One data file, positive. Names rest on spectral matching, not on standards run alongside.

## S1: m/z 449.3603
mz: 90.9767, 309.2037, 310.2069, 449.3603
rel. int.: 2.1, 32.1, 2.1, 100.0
ion: -, C16H30NaO4+, -, C26H50NaO4+ precursor
Result: Likely formula C26H50O4 ([M+Na]+, ion C26H50NaO4+). Likely class: Fatty Acyls. Eluted at 10.6 min.
Structure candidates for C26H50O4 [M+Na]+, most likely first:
- 0.24 bis(8-methylnonyl) hexanedioate, CC(C)CCCCCCCOC(=O)CCCCC(=O)OCCCCCCCC(C)C
- 0.13 bis(2-propylheptyl) hexanedioate, CCCCCC(CCC)COC(=O)CCCCC(=O)OCC(CCC)CCCCC
- 0.05 bis(2-ethyloctyl) hexanedioate, CCCCCCC(CC)COC(=O)CCCCC(=O)OCC(CC)CCCCCC
- 0.04 bis(5-methyl-2-propan-2-ylhexyl) hexanedioate, CC(C)CCC(COC(=O)CCCCC(=O)OCC(CCC(C)C)C(C)C)C(C)C
- 0.54 other

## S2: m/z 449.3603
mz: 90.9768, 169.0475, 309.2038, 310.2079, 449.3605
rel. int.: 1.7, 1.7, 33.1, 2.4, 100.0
ion: -, C6H10NaO4+, C16H30NaO4+, -, C26H50NaO4+ precursor
Result: Likely formula C26H50O4 ([M+Na]+, ion C26H50NaO4+). Likely class: Fatty Acyls. Eluted at 10.7 min.
Structure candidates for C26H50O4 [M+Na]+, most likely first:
- 0.24 bis(8-methylnonyl) hexanedioate, CC(C)CCCCCCCOC(=O)CCCCC(=O)OCCCCCCCC(C)C
- 0.13 bis(2-propylheptyl) hexanedioate, CCCCCC(CCC)COC(=O)CCCCC(=O)OCC(CCC)CCCCC
- 0.05 bis(2-ethyloctyl) hexanedioate, CCCCCCC(CC)COC(=O)CCCCC(=O)OCC(CC)CCCCCC
- 0.04 bis(5-methyl-2-propan-2-ylhexyl) hexanedioate, CC(C)CCC(COC(=O)CCCCC(=O)OCC(CCC(C)C)C(C)C)C(C)C
- 0.54 other

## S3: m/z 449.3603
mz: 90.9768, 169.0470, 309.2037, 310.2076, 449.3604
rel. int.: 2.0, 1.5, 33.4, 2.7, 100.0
ion: -, C6H10NaO4+, C16H30NaO4+, -, C26H50NaO4+ precursor
Result: Likely formula C26H50O4 ([M+Na]+, ion C26H50NaO4+). Likely class: Fatty Acyls. Eluted at 10.7 min.
Structure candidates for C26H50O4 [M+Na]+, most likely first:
- 0.24 bis(8-methylnonyl) hexanedioate, CC(C)CCCCCCCOC(=O)CCCCC(=O)OCCCCCCCC(C)C
- 0.13 bis(2-propylheptyl) hexanedioate, CCCCCC(CCC)COC(=O)CCCCC(=O)OCC(CCC)CCCCC
- 0.05 bis(2-ethyloctyl) hexanedioate, CCCCCCC(CC)COC(=O)CCCCC(=O)OCC(CC)CCCCCC
- 0.04 bis(5-methyl-2-propan-2-ylhexyl) hexanedioate, CC(C)CCC(COC(=O)CCCCC(=O)OCC(CCC(C)C)C(C)C)C(C)C
- 0.54 other

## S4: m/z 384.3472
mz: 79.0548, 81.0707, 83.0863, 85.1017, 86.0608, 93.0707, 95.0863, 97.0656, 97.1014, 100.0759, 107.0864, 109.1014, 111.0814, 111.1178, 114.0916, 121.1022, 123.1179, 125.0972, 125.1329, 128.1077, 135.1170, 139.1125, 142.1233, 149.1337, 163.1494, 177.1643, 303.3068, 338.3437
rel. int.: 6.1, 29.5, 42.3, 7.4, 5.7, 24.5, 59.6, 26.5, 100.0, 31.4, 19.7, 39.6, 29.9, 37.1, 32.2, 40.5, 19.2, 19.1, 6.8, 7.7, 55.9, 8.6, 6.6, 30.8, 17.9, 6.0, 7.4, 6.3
ion: C6H7+, C6H9+, C6H11+, C6H13+, C4H8NO+, C7H9+, C7H11+, C6H9O+, C7H13+, C5H10NO+, C8H11+, C8H13+, C7H11O+, C8H15+, C6H12NO+, C9H13+, C9H15+, C8H13O+, C9H17+, C7H14NO+, C10H15+, C9H15O+, C8H16NO+, C11H17+, C12H19+, C13H21+, -, C22H44NO+ (loss of CH2O2)
Result: Likely formula C23H45NO3 ([M+H]+, ion C23H46NO3+). Likely class: Fatty Acyls. Eluted at 10.7 min.
Structure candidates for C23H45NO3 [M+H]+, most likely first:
- 0.13 23-amino-23-oxotricosanoic acid, NC(=O)CCCCCCCCCCCCCCCCCCCCCC(=O)O
- 0.87 other

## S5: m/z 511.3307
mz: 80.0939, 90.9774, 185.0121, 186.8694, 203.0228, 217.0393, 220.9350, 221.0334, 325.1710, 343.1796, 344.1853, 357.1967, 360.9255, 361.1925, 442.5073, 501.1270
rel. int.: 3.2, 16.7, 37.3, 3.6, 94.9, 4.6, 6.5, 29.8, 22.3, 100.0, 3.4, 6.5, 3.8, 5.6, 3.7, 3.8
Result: No annotation. Eluted at 10.8 min.

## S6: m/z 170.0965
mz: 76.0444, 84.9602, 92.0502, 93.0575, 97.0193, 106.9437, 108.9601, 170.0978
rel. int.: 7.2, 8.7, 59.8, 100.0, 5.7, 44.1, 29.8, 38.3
ion: -, -, C6H6N+ (loss of C6H6), C6H7N+•, -, -, -, C12H12N+ precursor
Result: The ion is C12H12N+. Likely class: Benzene and substituted derivatives. Eluted at 10.9 min.

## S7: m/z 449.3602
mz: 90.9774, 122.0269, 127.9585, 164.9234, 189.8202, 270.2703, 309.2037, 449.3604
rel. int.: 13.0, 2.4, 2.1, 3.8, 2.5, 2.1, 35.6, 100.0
ion: -, -, -, -, -, -, C16H30NaO4+, C26H50NaO4+ precursor
Result: Likely formula C26H50O4 ([M+Na]+, ion C26H50NaO4+). Eluted at 11.0 min.
Structure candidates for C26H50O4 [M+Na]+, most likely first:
- 0.14 bis(8-methylnonyl) hexanedioate, CC(C)CCCCCCCOC(=O)CCCCC(=O)OCCCCCCCC(C)C
- 0.05 didecyl hexanedioate, CCCCCCCCCCOC(=O)CCCCC(=O)OCCCCCCCCCC
- 0.03 bis(2-propylheptyl) hexanedioate, CCCCCC(CCC)COC(=O)CCCCC(=O)OCC(CCC)CCCCC
- 0.78 other

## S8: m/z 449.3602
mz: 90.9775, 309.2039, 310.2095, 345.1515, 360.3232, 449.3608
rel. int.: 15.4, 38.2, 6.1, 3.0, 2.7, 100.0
ion: -, C16H30NaO4+, -, -, -, C26H50NaO4+ precursor
Result: Likely formula C26H50O4 ([M+Na]+, ion C26H50NaO4+). Likely class: Fatty Acyls. Eluted at 11.1 min.
Structure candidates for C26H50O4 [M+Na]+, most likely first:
- 0.24 bis(8-methylnonyl) hexanedioate, CC(C)CCCCCCCOC(=O)CCCCC(=O)OCCCCCCCC(C)C
- 0.13 bis(2-propylheptyl) hexanedioate, CCCCCC(CCC)COC(=O)CCCCC(=O)OCC(CCC)CCCCC
- 0.05 bis(2-ethyloctyl) hexanedioate, CCCCCCC(CC)COC(=O)CCCCC(=O)OCC(CC)CCCCCC
- 0.04 bis(5-methyl-2-propan-2-ylhexyl) hexanedioate, CC(C)CCC(COC(=O)CCCCC(=O)OCC(CCC(C)C)C(C)C)C(C)C
- 0.54 other

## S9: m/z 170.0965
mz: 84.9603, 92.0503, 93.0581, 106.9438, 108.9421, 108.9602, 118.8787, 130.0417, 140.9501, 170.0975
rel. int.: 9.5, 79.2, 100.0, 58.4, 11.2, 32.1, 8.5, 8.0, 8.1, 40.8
ion: -, C6H6N+ (loss of C6H6), C6H7N+•, -, -, -, -, -, -, C12H12N+ precursor
Result: The ion is C12H12N+. Likely class: Benzene and substituted derivatives. Eluted at 11.1 min.

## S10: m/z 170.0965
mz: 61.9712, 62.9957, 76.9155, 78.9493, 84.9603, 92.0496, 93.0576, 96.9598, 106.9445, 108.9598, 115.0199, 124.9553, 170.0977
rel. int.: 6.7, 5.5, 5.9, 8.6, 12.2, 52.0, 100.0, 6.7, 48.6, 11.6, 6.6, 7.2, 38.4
ion: -, -, -, -, -, C6H6N+ (loss of C6H6), C6H7N+•, -, -, -, -, -, C12H12N+ precursor
Result: The ion is C12H12N+. Likely class: Benzene and substituted derivatives. Eluted at 11.3 min.

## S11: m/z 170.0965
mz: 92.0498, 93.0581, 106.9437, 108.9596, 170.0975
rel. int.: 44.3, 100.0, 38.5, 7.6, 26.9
ion: C6H6N+ (loss of C6H6), C6H7N+•, -, -, C12H12N+ precursor
Result: The ion is C12H12N+. Likely class: Benzene and substituted derivatives. Eluted at 11.3 min.

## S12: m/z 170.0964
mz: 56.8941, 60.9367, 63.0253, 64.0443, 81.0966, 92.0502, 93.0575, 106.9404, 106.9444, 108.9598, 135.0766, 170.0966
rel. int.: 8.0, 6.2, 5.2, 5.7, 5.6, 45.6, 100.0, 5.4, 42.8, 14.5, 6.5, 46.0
ion: -, -, -, -, -, C6H6N+ (loss of C6H6), C6H7N+•, -, -, -, -, C12H12N+ precursor
Result: The ion is C12H12N+. Likely class: Benzene and substituted derivatives. Eluted at 11.4 min.

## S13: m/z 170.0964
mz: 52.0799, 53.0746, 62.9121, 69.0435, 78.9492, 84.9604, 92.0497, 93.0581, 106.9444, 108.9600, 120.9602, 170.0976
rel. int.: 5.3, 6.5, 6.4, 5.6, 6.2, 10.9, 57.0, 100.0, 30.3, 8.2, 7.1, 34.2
ion: -, -, -, -, -, -, C6H6N+ (loss of C6H6), C6H7N+•, -, -, -, C12H12N+ precursor
Result: The ion is C12H12N+. Likely class: Benzene and substituted derivatives. Eluted at 11.5 min.

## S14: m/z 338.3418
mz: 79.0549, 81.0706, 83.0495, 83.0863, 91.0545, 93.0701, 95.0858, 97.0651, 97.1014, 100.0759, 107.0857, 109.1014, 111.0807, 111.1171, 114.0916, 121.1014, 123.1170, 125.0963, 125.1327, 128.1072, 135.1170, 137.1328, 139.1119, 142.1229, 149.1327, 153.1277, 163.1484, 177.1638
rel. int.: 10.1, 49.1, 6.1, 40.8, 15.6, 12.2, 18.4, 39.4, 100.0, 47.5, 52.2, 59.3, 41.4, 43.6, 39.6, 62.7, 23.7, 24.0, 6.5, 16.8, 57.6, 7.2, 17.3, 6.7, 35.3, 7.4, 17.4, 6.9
ion: -, C6H9+, -, C6H11+, -, C7H9+, C7H11+, C6H9O+, C7H13+, C5H10NO+, C8H11+, C8H13+, C7H11O+, C8H15+, C6H12NO+, C9H13+, C9H15+, C8H13O+, C9H17+, C7H14NO+, C10H15+, C10H17+, C9H15O+, C8H16NO+, C11H17+, C10H17O+, C12H19+, C13H21+
Result: Level 3: C22H43NO | [M+H]+ | FA 22:1 amide or isomer. Class: fatty acid amide. Eluted at 11.5 min.

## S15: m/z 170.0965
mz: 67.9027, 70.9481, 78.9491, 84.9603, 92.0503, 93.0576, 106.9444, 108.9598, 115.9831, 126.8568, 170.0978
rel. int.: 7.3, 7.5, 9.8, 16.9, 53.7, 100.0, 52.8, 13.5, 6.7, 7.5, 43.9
ion: -, -, -, -, C6H6N+ (loss of C6H6), C6H7N+•, -, -, -, -, C12H12N+ precursor
Result: The ion is C12H12N+. Eluted at 11.6 min.

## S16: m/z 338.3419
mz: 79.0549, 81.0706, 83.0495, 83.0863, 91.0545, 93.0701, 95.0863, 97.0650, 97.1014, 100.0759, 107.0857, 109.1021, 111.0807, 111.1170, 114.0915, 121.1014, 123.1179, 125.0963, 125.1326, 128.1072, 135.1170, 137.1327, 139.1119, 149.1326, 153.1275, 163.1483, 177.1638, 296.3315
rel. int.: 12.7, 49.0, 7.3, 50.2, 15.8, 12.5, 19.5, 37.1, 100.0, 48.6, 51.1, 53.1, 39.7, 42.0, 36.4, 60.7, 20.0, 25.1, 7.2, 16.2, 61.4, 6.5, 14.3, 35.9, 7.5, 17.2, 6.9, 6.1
ion: -, C6H9+, -, C6H11+, -, C7H9+, C7H11+, C6H9O+, C7H13+, C5H10NO+, C8H11+, C8H13+, C7H11O+, C8H15+, C6H12NO+, C9H13+, C9H15+, C8H13O+, C9H17+, C7H14NO+, C10H15+, C10H17+, C9H15O+, C11H17+, C10H17O+, C12H19+, C13H21+, -
Result: Tentative: FA 22:1 amide (C22H43NO, [M+H]+). Eluted at 11.6 min.

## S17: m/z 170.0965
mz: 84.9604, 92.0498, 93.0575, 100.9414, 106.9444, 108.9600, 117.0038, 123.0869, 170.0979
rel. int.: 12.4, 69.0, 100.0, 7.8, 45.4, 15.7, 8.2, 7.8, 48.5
ion: -, C6H6N+ (loss of C6H6), C6H7N+•, -, -, -, -, -, C12H12N+ precursor
Result: The ion is C12H12N+. Likely class: Benzene and substituted derivatives. Eluted at 11.8 min.

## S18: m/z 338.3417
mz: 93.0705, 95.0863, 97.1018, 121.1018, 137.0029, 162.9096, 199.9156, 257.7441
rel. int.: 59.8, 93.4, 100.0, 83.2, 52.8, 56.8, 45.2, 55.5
ion: C7H9+, C7H11+, C7H13+, C9H13+, -, -, -, -
Result: The ion is C22H44NO+. Eluted at 12.0 min.

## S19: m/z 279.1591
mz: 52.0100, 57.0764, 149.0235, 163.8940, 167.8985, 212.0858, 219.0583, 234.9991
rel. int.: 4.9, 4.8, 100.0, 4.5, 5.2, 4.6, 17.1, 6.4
ion: -, -, C8H5O3+, -, -, -, -, -
Result: Likely formula C16H22O4 ([M+H]+, ion C16H23O4+). Likely class: Benzene and substituted derivatives. Eluted at 12.9 min.
Structure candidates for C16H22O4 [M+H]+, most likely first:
- 0.30 Diisobutyl phthalate, CC(C)COC(=O)c1ccccc1C(=O)OCC(C)C
- 0.07 Octyl hydrogen phthalate, CCCCCCCCOC(=O)c1ccccc1C(=O)O
- 0.06 Dibutyl phthalate, CCCCOC(=O)c1ccccc1C(=O)OCCCC
- 0.57 other

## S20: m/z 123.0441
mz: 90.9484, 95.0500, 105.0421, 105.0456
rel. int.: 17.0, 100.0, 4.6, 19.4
ion: -, C6H7O+ (loss of CO), -, -
Result: Likely formula C7H6O2 ([M+H]+, ion C7H7O2+). Eluted at 13.3 min.
Structure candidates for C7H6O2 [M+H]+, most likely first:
- 0.30 4-hydroxybenzaldehyde, O=Cc1ccc(O)cc1
- 0.70 other

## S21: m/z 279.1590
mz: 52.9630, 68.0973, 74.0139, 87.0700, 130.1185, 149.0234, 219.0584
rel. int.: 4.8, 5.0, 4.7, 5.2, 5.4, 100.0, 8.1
ion: -, -, -, -, -, C8H5O3+, -
Result: Likely formula C16H22O4 ([M+H]+, ion C16H23O4+). Likely class: Benzene and substituted derivatives. Eluted at 13.3 min.
Structure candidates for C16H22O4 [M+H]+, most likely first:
- 0.34 Dibutyl phthalate, CCCCOC(=O)c1ccccc1C(=O)OCCCC
- 0.07 Diisobutyl phthalate, CC(C)COC(=O)c1ccccc1C(=O)OCC(C)C
- 0.06 Octyl hydrogen phthalate, CCCCCCCCOC(=O)c1ccccc1C(=O)O
- 0.04 MEHP, CCCCC(CC)COC(=O)c1ccccc1C(=O)O
- 0.49 other

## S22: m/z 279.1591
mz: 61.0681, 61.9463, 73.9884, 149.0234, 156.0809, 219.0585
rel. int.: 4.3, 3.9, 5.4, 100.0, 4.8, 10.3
ion: -, -, -, C8H5O3+, -, -
Result: Likely formula C16H22O4 ([M+H]+, ion C16H23O4+). Likely class: Benzene and substituted derivatives. Eluted at 13.7 min.
Structure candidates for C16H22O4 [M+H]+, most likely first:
- 0.34 Dibutyl phthalate, CCCCOC(=O)c1ccccc1C(=O)OCCCC
- 0.07 Diisobutyl phthalate, CC(C)COC(=O)c1ccccc1C(=O)OCC(C)C
- 0.06 Octyl hydrogen phthalate, CCCCCCCCOC(=O)c1ccccc1C(=O)O
- 0.53 other

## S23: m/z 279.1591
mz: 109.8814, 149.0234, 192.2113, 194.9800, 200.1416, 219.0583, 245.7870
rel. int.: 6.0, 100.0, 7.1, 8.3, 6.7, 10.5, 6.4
ion: -, C8H5O3+, -, -, -, -, -
Result: Likely formula C16H22O4 ([M+H]+, ion C16H23O4+). Likely class: Benzene and substituted derivatives. Eluted at 13.8 min.
Structure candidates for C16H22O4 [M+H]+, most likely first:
- 0.30 Diisobutyl phthalate, CC(C)COC(=O)c1ccccc1C(=O)OCC(C)C
- 0.06 Dibutyl phthalate, CCCCOC(=O)c1ccccc1C(=O)OCCCC
- 0.06 Octyl hydrogen phthalate, CCCCCCCCOC(=O)c1ccccc1C(=O)O
- 0.04 MEHP, CCCCC(CC)COC(=O)c1ccccc1C(=O)O
- 0.54 other

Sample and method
Mass spectrometer: Thermo Fusion
Run type: standard
Material: metabolite standards
Dataset: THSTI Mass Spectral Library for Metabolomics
